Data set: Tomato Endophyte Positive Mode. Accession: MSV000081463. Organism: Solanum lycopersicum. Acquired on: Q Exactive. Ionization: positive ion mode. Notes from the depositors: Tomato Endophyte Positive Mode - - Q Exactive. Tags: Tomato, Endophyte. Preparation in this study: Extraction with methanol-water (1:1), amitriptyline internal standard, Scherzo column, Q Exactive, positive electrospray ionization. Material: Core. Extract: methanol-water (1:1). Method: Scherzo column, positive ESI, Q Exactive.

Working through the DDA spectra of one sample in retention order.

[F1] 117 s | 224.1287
Very strong	137.0600 [C8H9O2+]
Medium	224.1287 [C12H18NO3+ precursor] / 178.0867 [C10H12NO2+] / 119.0494 [C8H7O+] / 91.0544 [C7H7+] / 88.0760 [C4H10NO+]
-> Composition C12H18NO3+; not identified further. Estimated probability 1.00.

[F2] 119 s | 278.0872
Very strong	242.0665 [C10H12NO6+]
Strong	180.0659 [C9H10NO3+]
Medium	278.0864 [C10H16NO8+ precursor] / 260.0768 [C10H14NO7+] / 196.0246 [C8H6NO5+] / 185.0686 [C8H11NO4+•] / 152.0346 [C7H6NO3+] / 134.0603 [C8H8NO+] / 134.0240 [C7H4NO2+] / 107.0130 / 98.0603 [C5H8NO+] / 97.0286 [C5H5O2+] / 96.0446 [C5H6NO+] / 81.0338 [C5H5O+]
-> Composition C10H16NO8+; not identified further. Estimated probability 0.96.

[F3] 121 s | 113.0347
Very strong	113.0347 [C4H5N2O2+ precursor]
Strong	96.0082 [C4H2NO2+] / 70.0292 [C3H4NO+]
Weak	95.0493 / 95.0242 [C4H3N2O+] / 95.0130 / 92.0308 / 90.9479 / 85.0287 / 83.0256 / 72.9375 / 71.9406
-> Uracil, C4H4N2O2, [M+H]+, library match (level 2). SMILES O=c1cc[nH]c(=O)[nH]1 Stereochemistry is not determined.

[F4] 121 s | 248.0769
Very strong	122.0603 [C7H8NO+]
Strong	230.0664 [C9H12NO6+] / 168.0659 [C8H10NO3+]
Medium	248.0769 [C9H14NO7+ precursor] / 202.0714 [C8H12NO5+] / 184.0609 [C8H10NO4+] / 124.0759 [C7H10NO+] / 95.0493 [C6H7O+]
Weak	166.0503 / 152.0709 / 142.0505 / 140.0709 / 98.0603 / 97.0287 [C5H5O2+]
-> Composition C9H14NO7+; not identified further. Estimated probability 0.98.

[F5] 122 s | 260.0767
Very strong	242.0664 [C10H12NO6+] / 180.0659 [C9H10NO3+]
Strong	260.0764 [C10H14NO7+ precursor] / 196.0245 [C8H6NO5+] / 152.0346 [C7H6NO3+] / 134.0602 [C8H8NO+] / 134.0240 [C7H4NO2+] / 107.0130 / 97.0286 [C5H5O2+] / 96.0446 [C5H6NO+] / 84.0810 [C5H10N+] / 81.0338 [C5H5O+]
Medium	142.1229 / 126.0916 [C7H12NO+]
-> Composition C10H14NO7+; not identified further. Estimated probability 0.99.

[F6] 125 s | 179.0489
Very strong	76.0220 [C2H6NS+]
Strong	116.0167 [C4H6NOS+]
Medium	179.0500 [C5H11N2O3S+ precursor] / 162.0224 [C5H8NO3S+] / 144.0117 [C5H6NO2S+] / 119.0494 / 91.0544 / 88.9529 / 86.9902 [C3H3OS+]
Weak	161.0596 / 133.0650 / 124.9739 / 105.0701 / 97.0078
-> Level 3: C5H10N2O3S | [M+H]+ | Cys-gly or isomer | NC(CS)C(O)=NCC(=O)O. Class: Organic acids and derivatives > Carboxylic acids and derivatives.

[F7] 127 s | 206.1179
Very strong	135.0681 [C8H9NO+•]
Medium	206.1181 [C12H16NO2+ precursor] / 188.1077 [C12H14NO+] / 134.0603 [C8H8NO+] / 119.0164 / 102.0552 [C4H8NO2+]
Weak	107.0494 [C7H7O+] / 81.0338 / 73.0289 [C3H5O2+] / 70.0656
-> Composition C12H16NO2+; not identified further. Estimated probability 0.99.

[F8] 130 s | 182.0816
Very strong	136.0760 [C8H10NO+]
Strong	165.0551 [C9H9O3+] / 123.0444 [C7H7O2+] / 119.0494 [C8H7O+]
Medium	182.0819 [C9H12NO3+ precursor] / 147.0443 [C9H7O2+] / 95.0494 [C6H7O+] / 91.0545 [C7H7+]
Weak	164.0707 / 154.0866 / 81.0340
-> Composition C9H12NO3+; not identified further. Estimated probability 1.00.

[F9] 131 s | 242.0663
Very strong	196.0244 [C8H6NO5+] / 180.0659 [C9H10NO3+] / 152.0346 [C7H6NO3+] / 134.0602 [C8H8NO+] / 97.0286 [C5H5O2+] / 81.0338 [C5H5O+]
Strong	242.0654 [C10H12NO6+ precursor] / 134.0238 [C7H4NO2+] / 107.0493 [C7H7O+] / 107.0130 / 96.0445 [C5H6NO+] / 79.0546 [C6H7+]
Medium	124.0395 [C6H6NO2+] / 110.0601 [C6H8NO+]
-> Composition C10H12NO6+; not identified further. Estimated probability 1.00.

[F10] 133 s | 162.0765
Very strong	120.0658 [C4H10NO3+] / 74.0604 [C3H8NO+]
Strong	102.0552 [C4H8NO2+]
Medium	144.0657 [C6H10NO3+] / 116.0709 [C5H10NO2+] / 98.0603 [C5H8NO+] / 84.0446 [C4H6NO+]
Weak	162.0770 [C6H12NO4+ precursor] / 134.9965 / 134.0601 / 116.9859 / 85.0286
-> Ion C6H12NO4+, likely [M+H]+ of C6H11NO4; structure open. Class: Carboxylic acids and derivatives. Estimated probability 0.99.
Structure candidates for C6H11NO4 [M+H]+, most likely first: N-acetyl-threonine, CC(=O)NC(C(=O)O)C(C)O 0.35; something else 0.65

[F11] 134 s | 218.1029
Very strong	218.1025 [C9H16NO5+ precursor] / 172.0972 [C8H14NO3+] / 154.0866 [C8H12NO2+]
Strong	126.0916 [C7H12NO+]
Medium	200.1285 / 200.0918 [C9H14NO4+] / 164.0233 / 128.0708 [C6H10NO2+] / 85.0287 [C4H5O2+] / 84.0811 [C5H10N+] / 84.0447 [C4H6NO+] / 82.0654 [C5H8N+] / 72.0812 [C4H10N+]
Weak	182.0816 [C9H12NO3+]
-> Ion C9H16NO5+, likely [M+H]+ of C9H15NO5; structure open. Estimated probability 0.96.
Structure candidates for C9H15NO5 [M+H]+, most likely first: 6-amino-3,3-dimethyl-2-oxoheptanedioic acid, CC(C)(CCC(N)C(=O)O)C(=O)C(=O)O 0.12; NC(CCCCCC(=O)C(=O)O)C(=O)O (in silico) 0.08; 2-amino-8-hydroxy-6,7-dioxononanoic acid, CC(O)C(=O)C(=O)CCCC(N)C(=O)O 0.05; something else 0.75

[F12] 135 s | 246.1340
Very strong	200.1285 [C10H18NO3+]
Strong	246.1340 [C11H20NO5+ precursor] / 228.1236 [C11H18NO4+] / 182.1180 [C10H16NO2+] / 86.0967 [C5H12N+]
Medium	218.1392 [C10H20NO4+] / 164.1072 [C10H14NO+] / 131.0580 / 114.0552 [C5H8NO2+] / 113.0347 / 98.0966 [C6H12N+] / 87.0317 / 85.0286 [C4H5O2+] / 84.0811 [C5H10N+]
-> Composition C11H20NO5+; not identified further. Class: Carboxylic acids and derivatives. Estimated probability 1.00.

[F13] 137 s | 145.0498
Very strong	99.0443 [C5H7O2+]
Strong	71.0496 [C4H7O+]
Medium	145.0499 [C6H9O4+ precursor] / 127.0392 [C6H7O3+] / 85.0287 [C4H5O2+] / 81.0338 [C5H5O+]
-> Composition C6H9O4+; not identified further. Estimated probability 1.00.

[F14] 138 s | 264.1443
Very strong	246.1340 [C11H20NO5+] / 200.1285 [C10H18NO3+]
Strong	228.1236 [C11H18NO4+] / 218.1393 [C10H20NO4+] / 86.0967 [C5H12N+]
Medium	182.1180 [C10H16NO2+] / 164.0077 / 163.0056 / 131.0580 / 114.0553 [C5H8NO2+] / 113.0236 / 98.0966 [C6H12N+] / 88.0395 [C3H6NO2+] / 87.0317
-> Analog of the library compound (CC(C)CC(NC(C=O)C(O)C(O)C(O)CO)C(=O)O); mass difference -30.0106, -CH2O. That gives C11H21NO6 ([M+H]+). The formula is firmer than the structure.

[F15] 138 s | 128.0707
Very strong	128.0708 [C6H10NO2+ precursor] / 82.0654 [C5H8N+]
Medium	110.0603 [C6H8NO+] / 110.0318 / 100.0759 [C5H10NO+] / 100.0476 / 82.0372 / 80.0498 [C5H6N+]
Weak	111.0443 / 110.0491 / 92.0308 / 83.0495 [C5H7O+] / 83.0256 / 81.0339
-> Composition C6H10NO2+; not identified further. Estimated probability 1.00.

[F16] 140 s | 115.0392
Very strong	115.0392 [C5H7O3+ precursor] / 87.0443 [C4H7O2+]
Medium	97.0286 [C5H5O2+] / 92.0309 / 87.0079 [C3H3O3+] / 83.0256
Weak	85.0287 / 73.0289 / 71.0132
-> Composition C5H7O3+; not identified further. Estimated probability 1.00.

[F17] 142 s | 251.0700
Very strong	122.0273 [C3H8NO2S+] / 84.0447 [C4H6NO+]
Strong	130.0502 [C5H8NO3+ (*C(=O)CCC(N)C(=O)O)]
Medium	251.0697 [C8H15N2O5S+ precursor] / 234.0436 [C8H12NO5S+] / 188.0379 [C7H10NO3S+] / 163.0394 / 142.0325 [C6H8NOS+] / 105.0007 [C3H5O2S+] / 76.0219 [C2H6NS+]
Weak	196.9953 / 191.0746 / 102.0553 [C4H8NO2+ (*CCC(N)C(=O)O)] / 86.9902 [C3H3OS+]
-> Neutral formula C8H14N2O5S ([M+H]+); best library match gamma-Glutamylcysteine, SMILES NC(CCC(=O)NC(CS)C(=O)O)C(=O)O. No standard was run, so an isomer is possible. (Organic acids and derivatives > Carboxylic acids and derivatives)

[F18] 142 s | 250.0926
Very strong	190.0714 [C7H12NO5+]
Strong	250.0893 / 204.0870 [C8H14NO5+] / 160.0609 [C6H10NO4+] / 142.0502 [C6H8NO3+]
Medium	232.1549 / 186.0765 [C8H12NO4+] / 172.0608 [C7H10NO4+] / 146.0450 [C5H8NO4+] / 144.0659 [C6H10NO3+] / 114.0552 [C5H8NO2+] / 100.0395 [C4H6NO2+] / 88.0759 [C4H10NO+] / 88.0395 [C3H6NO2+]
-> Ion C9H16NO7+, likely [M+H]+ of C9H15NO7; structure open. Class: Carboxylic acids and derivatives. Estimated probability 0.98.
Structure candidates for C9H15NO7 [M+H]+, most likely first: CC(O)C(NC(CCC(=O)O)C(=O)O)C(=O)O 0.36; something else 0.64

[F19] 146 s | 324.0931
Very strong	288.0714 [C11H14NO8+] / 166.0504 [C8H8NO3+] / 160.0609 [C6H10NO4+] / 120.0447 [C7H6NO+] / 114.0553 [C5H8NO2+] / 84.0447 [C4H6NO+]
Strong	324.0922 [C11H18NO10+ precursor] / 306.0824 [C11H16NO9+] / 246.0614 [C9H12NO7+] / 228.0509 [C9H10NO6+] / 226.0717 [C10H12NO5+] / 142.0502 [C6H8NO3+]
Medium	130.0502 [C5H8NO3+] / 93.0338 [C6H5O+]
-> Composition C11H18NO10+; not identified further. Estimated probability 0.98.

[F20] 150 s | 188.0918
Very strong	188.0919 [C8H14NO4+ precursor] / 146.0814 [C6H12NO3+] / 142.0866 [C7H12NO2+] / 128.0708 [C6H10NO2+]
Strong	142.1229 / 101.0599 [C5H9O2+] / 100.0759 [C5H10NO+] / 87.0442 [C4H7O2+] / 83.0494 [C5H7O+]
Medium	170.1178 / 170.0815 [C8H12NO3+] / 110.0603 [C6H8NO+] / 84.0446 [C4H6NO+] / 82.0654 [C5H8N+]
-> Ion C8H14NO4+, likely [M+H]+ of C8H13NO4; structure open. Estimated probability 0.82.
Structure candidates for C8H13NO4 [M+H]+, most likely first: Alaremycin 2, CC(=O)NC(C)C(=O)CCC(=O)O 0.25; CC(C)C(=O)C(=O)NC(C)C(=O)O (in silico) 0.03; 6-acetamido-2-oxohexanoic acid, CC(=O)NCCCCC(=O)C(=O)O 0.03; something else 0.69
